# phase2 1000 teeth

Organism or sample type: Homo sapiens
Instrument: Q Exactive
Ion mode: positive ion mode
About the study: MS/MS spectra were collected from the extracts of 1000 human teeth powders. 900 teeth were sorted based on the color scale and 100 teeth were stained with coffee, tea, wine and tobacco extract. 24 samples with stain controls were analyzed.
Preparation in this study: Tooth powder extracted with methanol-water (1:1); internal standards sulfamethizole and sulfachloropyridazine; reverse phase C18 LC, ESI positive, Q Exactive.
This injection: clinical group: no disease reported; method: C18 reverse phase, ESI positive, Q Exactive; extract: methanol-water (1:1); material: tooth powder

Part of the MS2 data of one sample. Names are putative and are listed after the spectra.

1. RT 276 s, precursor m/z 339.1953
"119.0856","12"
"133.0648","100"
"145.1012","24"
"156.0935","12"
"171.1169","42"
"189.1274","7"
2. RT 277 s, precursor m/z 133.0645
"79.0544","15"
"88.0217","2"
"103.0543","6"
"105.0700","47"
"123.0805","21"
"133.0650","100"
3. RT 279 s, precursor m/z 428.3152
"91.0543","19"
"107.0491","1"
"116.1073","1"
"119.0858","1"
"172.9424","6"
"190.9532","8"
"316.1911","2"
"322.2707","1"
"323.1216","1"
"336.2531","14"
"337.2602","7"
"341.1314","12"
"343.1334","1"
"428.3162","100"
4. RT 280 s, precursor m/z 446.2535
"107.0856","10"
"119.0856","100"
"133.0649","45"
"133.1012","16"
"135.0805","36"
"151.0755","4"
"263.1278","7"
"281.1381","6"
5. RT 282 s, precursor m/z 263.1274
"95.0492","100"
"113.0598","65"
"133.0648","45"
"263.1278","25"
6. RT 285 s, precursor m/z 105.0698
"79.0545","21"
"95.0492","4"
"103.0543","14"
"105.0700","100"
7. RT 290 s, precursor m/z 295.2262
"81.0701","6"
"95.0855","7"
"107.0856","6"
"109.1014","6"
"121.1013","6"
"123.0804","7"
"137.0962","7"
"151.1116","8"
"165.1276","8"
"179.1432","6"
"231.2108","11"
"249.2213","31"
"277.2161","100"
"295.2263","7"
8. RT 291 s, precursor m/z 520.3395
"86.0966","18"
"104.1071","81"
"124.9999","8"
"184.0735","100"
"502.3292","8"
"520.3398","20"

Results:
1 (339.1953): The ion is C22H27O3+. Class: Benzene and substituted derivatives.
Peak formulas, by exact mass: 119.0856 C9H11+ | 133.0648 C9H9O+ | 145.1012 C11H13+ | 156.0935 C12H12+• | 171.1169 C13H15+ | 189.1274 C13H17O+
2 (133.0645): The ion is C9H9O+. Class: Benzene and substituted derivatives. Estimated probability 1.00.
Peak formulas, by exact mass: 79.0544 C6H7+ | 103.0543 C8H7+ | 105.0700 C8H9+ | 133.0650 C9H9O+ precursor
3 (428.3152): The ion is C27H42NO3+. Class: Benzene and substituted derivatives. Estimated probability 0.98.
Peak formulas, by exact mass: 91.0543 C7H7+ | 107.0491 C7H7O+ | 116.1073 C6H14NO+ | 119.0858 C9H11+ | 316.1911 C19H26NO3+ | 336.2531 C20H34NO3+ | 337.2602 C20H35NO3+• | 428.3162 C27H42NO3+ precursor
Possible structures for C27H42NO3 [M]+ (probability): CC(C)(C)CC(C)(C)c1ccc(OCC[N+](CCO)(CCO)Cc2ccccc2)cc1 (in silico), p=17% | CCCCCCCCOc1ccc(OCCOCC[N+](C)(C)Cc2ccccc2)cc1 (in silico), p=3% | other, p=80%
4 (446.2535): Ion C25H36NO6+, likely [M+NH4]+ of C25H32O6; structure open. Estimated probability 0.96.
Peak formulas, by exact mass: 107.0856 C8H11+ | 119.0856 C9H11+ | 133.0649 C9H9O+ | 133.1012 C10H13+ | 135.0805 C9H11O+ | 151.0755 C9H11O2+ | 263.1278 C15H19O4+ | 281.1381 C15H21O5+
Possible structures for C25H32O6 [M+NH4]+ (probability): Cc1ccc(C2OC3COC(c4ccc(C(C)C)cc4)OC3C(C(O)CO)O2)cc1C, p=19% | Cc1ccc(C2OCC3OC(c4ccc(C(C)C)cc4)OC(C(O)CO)C3O2)cc1C, p=10% | Cc1ccc(C2OC(C(O)CO)C3OC(c4ccc(C)c(C)c4)OC(C)C3O2)cc1C, p=5% | other, p=66%
5 (263.1274): The ion is C15H19O4+.
Peak formulas, by exact mass: 95.0492 C6H7O+ | 113.0598 C6H9O2+ | 133.0648 C9H9O+ | 263.1278 C15H19O4+ precursor
6 (105.0698): The ion is C8H9+.
Peak formulas, by exact mass: 79.0545 C6H7+ | 105.0700 C8H9+ precursor
7 (295.2262): Ion C18H31O3+, likely [M+H]+ of C18H30O3; structure open.
Peak formulas, by exact mass: 81.0701 C6H9+ | 95.0855 C7H11+ | 107.0856 C8H11+ | 109.1014 C8H13+ | 121.1013 C9H13+ | 123.0804 C8H11O+ | 137.0962 C9H13O+ | 151.1116 C10H15O+ | 165.1276 C11H17O+ | 179.1432 C12H19O+ | 231.2108 C17H27+ | 249.2213 C17H29O+ | 277.2161 C18H29O2+ | 295.2263 C18H31O3+ precursor
Possible structures for C18H30O3 [M+H]+ (probability): 13-(3-oxocyclopenten-1-yl)tridecanoic acid, O=C(O)CCCCCCCCCCCCC1=CC(=O)CC1, p=8% | CCCCCC1=C(CCCCCCCC(=O)O)CCC1=O (in silico), p=4% | 8-((1R,5S)-2-oxo-5-pentylcyclopent-3-en-1-yl)octanoic acid, CCCCCC1C=CC(=O)C1CCCCCCCC(=O)O, p=4% | other, p=84%
8 (520.3395): LPC 18:2, C26H50NO7P, [M+H]+; lysophosphatidylcholine by its class-specific fragments. The chain is known only by its carbons and double bonds.
Peak formulas, by exact mass: 86.0966 C5H12N+ | 104.1071 C5H14NO+ | 124.9999 C2H6O4P+ | 184.0735 C5H15NO4P+ | 502.3292 C26H49NO6P+ | 520.3398 C26H51NO7P+ precursor
